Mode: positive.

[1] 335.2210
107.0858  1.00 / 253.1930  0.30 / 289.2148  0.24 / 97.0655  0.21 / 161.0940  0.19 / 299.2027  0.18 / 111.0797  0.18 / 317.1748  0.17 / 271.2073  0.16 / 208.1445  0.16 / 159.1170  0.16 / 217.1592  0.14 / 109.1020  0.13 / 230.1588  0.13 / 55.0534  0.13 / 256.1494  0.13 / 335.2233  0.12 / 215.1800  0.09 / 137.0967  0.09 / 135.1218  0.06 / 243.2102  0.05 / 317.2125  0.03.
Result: Fragment formulas: 289.2148 C19H29O2+, 107.0858 C8H11+. The ion is C20H31O4+. RT = 355 s

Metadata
Organism: Tolypocladium inflatum
Acquired on: 6545 Q-TOF LC/MS
Preparation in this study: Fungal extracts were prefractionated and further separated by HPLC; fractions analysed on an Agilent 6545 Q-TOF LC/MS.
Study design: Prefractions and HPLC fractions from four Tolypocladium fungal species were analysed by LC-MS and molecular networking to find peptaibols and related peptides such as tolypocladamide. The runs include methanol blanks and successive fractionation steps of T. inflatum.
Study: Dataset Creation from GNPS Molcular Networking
